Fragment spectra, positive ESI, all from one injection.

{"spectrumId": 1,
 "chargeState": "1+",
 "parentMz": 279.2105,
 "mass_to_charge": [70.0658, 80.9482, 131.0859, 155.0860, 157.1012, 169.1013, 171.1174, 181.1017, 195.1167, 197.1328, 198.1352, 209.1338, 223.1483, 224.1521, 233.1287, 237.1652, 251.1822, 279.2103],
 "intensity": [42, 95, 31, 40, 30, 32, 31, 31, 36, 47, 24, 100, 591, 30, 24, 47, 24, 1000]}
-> The ion is C21H27+. This ion alone may not settle the call. Observed at 198 s.
Fragment ions: 279.2103 = C21H27+ (precursor) | 223.1483 = C17H19+ (loss of C4H8) | 197.1328 = C15H17+ (loss of C6H10) | 195.1167 = C15H15+ (loss of C6H12) | 181.1017 = C14H13+ (loss of C7H14) | 171.1174 = C13H15+ | 169.1013 = C13H13+ | 157.1012 = C12H13+ | 155.0860 = C12H11+ | 131.0859 = C10H11+

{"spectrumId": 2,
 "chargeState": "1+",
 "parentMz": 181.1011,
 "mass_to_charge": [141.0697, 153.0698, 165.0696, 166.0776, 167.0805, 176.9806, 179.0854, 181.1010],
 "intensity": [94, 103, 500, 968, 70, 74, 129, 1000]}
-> The ion is C14H13+. Observed at 122 s.
Fragment ions: 181.1010 = C14H13+ (precursor) | 166.0776 = C13H10+• | 165.0696 = C13H9+ (loss of CH4) | 153.0698 = C12H9+ (loss of C2H4) | 141.0697 = C11H9+ (loss of C3H4)

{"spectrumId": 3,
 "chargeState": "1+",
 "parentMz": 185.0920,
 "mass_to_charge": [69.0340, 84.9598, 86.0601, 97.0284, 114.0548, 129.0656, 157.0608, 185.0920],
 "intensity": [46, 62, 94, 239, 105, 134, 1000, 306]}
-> The ion is C8H13N2O3+. Observed at 265 s.
Fragment ions: 185.0920 = C8H13N2O3+ (precursor) | 157.0608 = C6H9N2O3+ (loss of C2H4) | 129.0656 = C5H9N2O2+ (loss of C3H4O) | 114.0548 = C5H8NO2+ (loss of C3H5NO) | 97.0284 = C5H5O2+ (loss of C3H8N2O) | 86.0601 = C4H8NO+ (loss of C4H5NO2) | 69.0340 = C4H5O+

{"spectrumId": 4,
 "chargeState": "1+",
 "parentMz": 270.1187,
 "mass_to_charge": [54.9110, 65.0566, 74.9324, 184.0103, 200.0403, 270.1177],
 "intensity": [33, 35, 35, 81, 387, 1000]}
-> No confident match or formula. Observed at 196 s.

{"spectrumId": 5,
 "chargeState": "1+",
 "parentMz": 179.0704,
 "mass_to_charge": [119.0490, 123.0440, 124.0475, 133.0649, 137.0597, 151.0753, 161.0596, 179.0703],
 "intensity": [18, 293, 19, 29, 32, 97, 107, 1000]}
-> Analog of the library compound (O=C1CCc2ccc(O)cc2O1); mass difference +14.0157, +CH2. 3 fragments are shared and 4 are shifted. Likely C10H10O3, observed as [M+H]+. The link is tentative. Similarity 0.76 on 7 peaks. Observed at 134 s.
Fragment ions: 179.0703 = C10H11O3+ (precursor) | 161.0596 = C10H9O2+ (loss of H2O) | 151.0753 = C9H11O2+ (loss of CO) | 137.0597 = C8H9O2+ (loss of C2H2O) | 133.0649 = C9H9O+ (loss of CH2O2) | 123.0440 = C7H7O2+ (loss of C3H4O) | 119.0490 = C8H7O+ (loss of C2H4O2)

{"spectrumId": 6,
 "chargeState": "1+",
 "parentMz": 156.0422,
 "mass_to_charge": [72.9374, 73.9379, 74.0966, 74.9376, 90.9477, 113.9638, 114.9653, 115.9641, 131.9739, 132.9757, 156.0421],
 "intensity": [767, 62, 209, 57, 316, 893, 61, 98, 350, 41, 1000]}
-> Unknown. Observed at 89 s.

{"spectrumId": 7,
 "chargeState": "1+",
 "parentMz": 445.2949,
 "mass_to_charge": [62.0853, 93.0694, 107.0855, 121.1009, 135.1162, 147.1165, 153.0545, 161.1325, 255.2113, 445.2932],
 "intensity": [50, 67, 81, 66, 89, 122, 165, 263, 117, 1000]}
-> Best ion formula, uncertain: C27H41O5+. Observed at 300 s.
Fragment ions: 445.2932 = C27H41O5+ (precursor) | 255.2113 = C19H27+ | 161.1325 = C12H17+ | 153.0545 = C8H9O3+ | 147.1165 = C11H15+ | 135.1162 = C10H15+ | 121.1009 = C9H13+ | 107.0855 = C8H11+ | 93.0694 = C7H9+
Chance of each structure for C27H40O5 [M+H]+: 16% 13-epi-higginsianin C, C=C1CCC2C3(C)CCC(C(C)(C)O)OC3CCC2(C)C1Cc1c(O)c(C)c(C)oc1=O | 12% CCOC1=CC(=O)OC2(CCC3(C)C(CCC4C3CCC3(C)C(OC(C)=O)CCC43)C2)C1 | 11% COCC1(C2CCC3C4CCC5CC(OC(C)=O)CCC5(C)C4CCC32C)C=CC(=O)O1 | 9% Subglutinol D, C=C1CCC2C3(C)CC(CC(C)CO)OC3CCC2(C)C1Cc1c(O)c(C)c(C)oc1=O | 6% Asperginol B, C=C1CCC2C3(C)CCC(O)C(C)(C)OC3CCC2(C)C1Cc1c(O)c(C)c(C)oc1=O | 46% not listed

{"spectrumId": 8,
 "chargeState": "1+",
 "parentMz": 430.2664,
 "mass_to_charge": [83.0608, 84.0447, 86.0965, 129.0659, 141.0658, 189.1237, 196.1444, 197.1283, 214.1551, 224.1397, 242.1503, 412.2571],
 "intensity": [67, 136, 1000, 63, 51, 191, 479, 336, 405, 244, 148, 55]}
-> Likely formula C19H35N5O6 ([M+H]+, ion C19H36N5O6+). Observed at 147 s.
Fragment ions: 242.1503 = C11H20N3O3+ | 224.1397 = C11H18N3O2+ | 214.1551 = C10H20N3O2+ | 197.1283 = C10H17N2O2+ | 196.1444 = C10H18N3O+ | 189.1237 = C8H17N2O3+ | 141.0658 = C6H9N2O2+ | 129.0659 = C5H9N2O2+ | 86.0965 = C5H12N+ | 84.0447 = C4H6NO+ | 83.0608 = C4H7N2+
Chance of each structure for C19H35N5O6 [M+H]+: 17% CC(C)CC(NC(=O)C(N)CCC(N)=O)C(=O)NC(CC(C)C)C(=O)NCC(=O)O | 83% not listed

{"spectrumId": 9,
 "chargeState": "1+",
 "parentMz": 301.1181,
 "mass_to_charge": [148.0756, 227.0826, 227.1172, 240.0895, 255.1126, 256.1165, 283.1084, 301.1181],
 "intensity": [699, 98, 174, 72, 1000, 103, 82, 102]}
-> Likely formula C16H16N2O4 ([M+H]+, ion C16H17N2O4+). Observed at 210 s.
Fragment ions: 301.1181 = C16H17N2O4+ (precursor) | 283.1084 = C16H15N2O3+ (loss of H2O) | 255.1126 = C15H15N2O2+ (loss of CH2O2) | 227.1172 = C14H15N2O+ (loss of C2H2O3) | 148.0756 = C9H10NO+

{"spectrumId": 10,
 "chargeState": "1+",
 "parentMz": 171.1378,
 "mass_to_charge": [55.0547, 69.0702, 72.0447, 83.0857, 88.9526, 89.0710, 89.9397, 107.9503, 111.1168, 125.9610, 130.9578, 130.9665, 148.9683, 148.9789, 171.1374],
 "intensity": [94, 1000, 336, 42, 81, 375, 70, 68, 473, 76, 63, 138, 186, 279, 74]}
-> The ion is C10H19O2+. Observed at 299 s.
Fragment ions: 171.1374 = C10H19O2+ (precursor) | 111.1168 = C8H15+ (loss of C2H4O2) | 83.0857 = C6H11+ (loss of C4H8O2) | 69.0702 = C5H9+ | 55.0547 = C4H7+

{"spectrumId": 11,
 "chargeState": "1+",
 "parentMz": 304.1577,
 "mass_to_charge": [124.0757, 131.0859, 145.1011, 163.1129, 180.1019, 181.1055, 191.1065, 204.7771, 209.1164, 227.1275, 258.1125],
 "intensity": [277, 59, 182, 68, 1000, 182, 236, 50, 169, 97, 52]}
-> The ion is C14H26NO4S+. Observed at 193 s.
Fragment ions: 227.1275 = C12H19O4+ (loss of C2H7NS) | 209.1164 = C12H17O3+ (loss of C2H9NOS) | 191.1065 = C12H15O2+ | 180.1019 = C10H14NO2+ | 145.1011 = C11H13+ | 131.0859 = C10H11+

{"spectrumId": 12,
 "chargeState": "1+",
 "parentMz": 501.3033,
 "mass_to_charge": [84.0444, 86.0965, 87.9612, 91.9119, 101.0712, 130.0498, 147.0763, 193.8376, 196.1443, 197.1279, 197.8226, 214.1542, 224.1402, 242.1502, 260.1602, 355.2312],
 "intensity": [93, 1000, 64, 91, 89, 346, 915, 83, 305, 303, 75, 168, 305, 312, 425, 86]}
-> Likely formula C22H40N6O7 ([M+H]+, ion C22H41N6O7+). Likely class: Polypeptides. Observed at 139 s.
Fragment ions: 260.1602 = C11H22N3O4+ | 242.1502 = C11H20N3O3+ | 224.1402 = C11H18N3O2+ | 214.1542 = C10H20N3O2+ | 197.1279 = C10H17N2O2+ | 196.1443 = C10H18N3O+ | 147.0763 = C5H11N2O3+ | 130.0498 = C5H8NO3+ | 101.0712 = C4H9N2O+ | 86.0965 = C5H12N+ | 84.0444 = C4H6NO+
Chance of each structure for C22H40N6O7 [M+H]+: 11% CC(C)CC(NC(=O)C(N)CCC(N)=O)C(=O)NC(CC(C)C)C(=O)NC(CCC(N)=O)C(=O)O (in silico) | 4% CCC(C)C(NC(=O)C(N)CCC(N)=O)C(=O)NC(CC(C)C)C(=O)NC(CCC(N)=O)C(=O)O (in silico) | 85% not listed

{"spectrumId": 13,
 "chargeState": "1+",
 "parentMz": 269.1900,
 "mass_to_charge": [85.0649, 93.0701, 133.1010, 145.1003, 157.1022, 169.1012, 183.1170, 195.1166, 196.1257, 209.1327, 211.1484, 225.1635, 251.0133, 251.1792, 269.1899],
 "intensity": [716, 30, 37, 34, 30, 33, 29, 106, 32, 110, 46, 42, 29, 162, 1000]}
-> The ion is C19H25O+. Observed at 161 s.
Fragment ions: 269.1899 = C19H25O+ (precursor) | 251.1792 = C19H23+ (loss of H2O) | 225.1635 = C17H21+ (loss of C2H4O) | 211.1484 = C16H19+ (loss of C3H6O) | 209.1327 = C16H17+ (loss of C3H8O) | 195.1166 = C15H15+ (loss of C4H10O) | 183.1170 = C14H15+ (loss of C5H10O) | 169.1012 = C13H13+ | 145.1003 = C11H13+ | 133.1010 = C10H13+ | 93.0701 = C7H9+ | 85.0649 = C5H9O+

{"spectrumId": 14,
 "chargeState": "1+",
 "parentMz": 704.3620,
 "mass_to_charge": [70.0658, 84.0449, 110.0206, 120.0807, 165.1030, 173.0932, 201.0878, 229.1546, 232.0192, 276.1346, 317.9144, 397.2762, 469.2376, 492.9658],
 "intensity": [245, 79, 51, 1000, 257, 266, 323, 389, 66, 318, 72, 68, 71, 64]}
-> Likely formula C33H49N7O10 ([M+H]+, ion C33H50N7O10+). Likely class: Polypeptides. Observed at 186 s.
Fragment ions: 397.2762 = C15H37N6O6+ | 276.1346 = C14H18N3O3+ | 232.0192 = C6H6N3O7+ | 229.1546 = C11H21N2O3+ | 165.1030 = C9H13N2O+ | 120.0807 = C8H10N+ | 84.0449 = C4H6NO+ | 70.0658 = C4H8N+

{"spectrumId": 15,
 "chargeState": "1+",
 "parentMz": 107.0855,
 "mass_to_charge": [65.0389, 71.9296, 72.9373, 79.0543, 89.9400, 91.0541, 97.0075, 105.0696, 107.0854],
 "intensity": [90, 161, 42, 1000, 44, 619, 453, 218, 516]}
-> The ion is C8H11+. Observed at 44 s.
Fragment ions: 107.0854 = C8H11+ (precursor) | 91.0541 = C7H7+ (loss of CH4) | 79.0543 = C6H7+ (loss of C2H4) | 65.0389 = C5H5+ (loss of C3H6)
Chance of each structure for C8H12O [M+H-H2O]+: 7% 2,5-dimethylcyclohexa-2,4-dien-1-ol, CC1=CC=C(C)C(O)C1 | 6% 1,5-dimethylcyclohexa-2,4-dien-1-ol, CC1=CC=CC(C)(O)C1 | 5% 1,4-dimethylcyclohexa-2,4-dien-1-ol, CC1=CCC(C)(O)C=C1 | 82% not listed

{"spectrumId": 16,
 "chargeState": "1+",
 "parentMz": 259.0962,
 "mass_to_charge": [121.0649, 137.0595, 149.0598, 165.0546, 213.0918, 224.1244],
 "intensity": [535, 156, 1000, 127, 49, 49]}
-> The ion is C15H15O4+. Likely class: Stilbenes. Observed at 266 s.
Fragment ions: 213.0918 = C14H13O2+ (loss of CH2O2) | 165.0546 = C9H9O3+ (loss of C6H6O) | 149.0598 = C9H9O2+ | 137.0595 = C8H9O2+ | 121.0649 = C8H9O+

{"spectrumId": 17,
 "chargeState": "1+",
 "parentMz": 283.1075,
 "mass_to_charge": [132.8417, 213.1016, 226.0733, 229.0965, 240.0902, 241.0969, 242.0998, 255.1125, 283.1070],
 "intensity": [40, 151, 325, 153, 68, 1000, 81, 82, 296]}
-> Best ion formula, uncertain: C16H15N2O3+. This ion alone may not settle the call. Observed at 214 s.
Fragment ions: 283.1070 = C16H15N2O3+ (precursor) | 255.1125 = C15H15N2O2+ (loss of CO) | 241.0969 = C14H13N2O2+ (loss of C2H2O) | 229.0965 = C13H13N2O2+ (loss of C3H2O) | 226.0733 = C13H10N2O2+• | 213.1016 = C13H13N2O+ (loss of C3H2O2)

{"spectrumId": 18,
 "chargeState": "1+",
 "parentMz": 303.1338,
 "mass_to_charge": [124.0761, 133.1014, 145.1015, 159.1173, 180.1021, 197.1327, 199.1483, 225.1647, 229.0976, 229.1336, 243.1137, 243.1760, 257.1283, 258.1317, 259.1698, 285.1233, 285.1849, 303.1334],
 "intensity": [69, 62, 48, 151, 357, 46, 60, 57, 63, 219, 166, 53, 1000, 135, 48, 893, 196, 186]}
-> Likely formula C16H18N2O4 ([M+H]+, ion C16H19N2O4+). Observed at 216 s.
Fragment ions: 303.1334 = C16H19N2O4+ (precursor) | 285.1233 = C16H17N2O3+ (loss of H2O) | 257.1283 = C15H17N2O2+ (loss of CH2O2) | 243.1137 = C14H15N2O2+ (loss of C2H4O2) | 229.1336 = C14H17N2O+ (loss of C2H2O3) | 229.0976 = C13H13N2O2+ (loss of C3H6O2) | 199.1483 = C15H19+ | 197.1327 = C15H17+ | 180.1021 = C10H14NO2+ | 159.1173 = C12H15+ | 145.1015 = C11H13+ | 133.1014 = C10H13+ | 124.0761 = C7H10NO+
Chance of each structure for C16H18N2O4 [M+H]+: 17% C=CC1=C(C)C(=CC2=C(C)C(CCC(=O)O)C(=O)N2)NC1=O | 83% not listed

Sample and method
Sample origin: Rattus
Acquired on: Q Exactive
Preparation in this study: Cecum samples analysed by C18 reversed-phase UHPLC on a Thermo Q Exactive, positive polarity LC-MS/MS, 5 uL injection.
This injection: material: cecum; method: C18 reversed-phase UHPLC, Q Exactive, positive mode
Title: SEED - Rat Cecum
Accession: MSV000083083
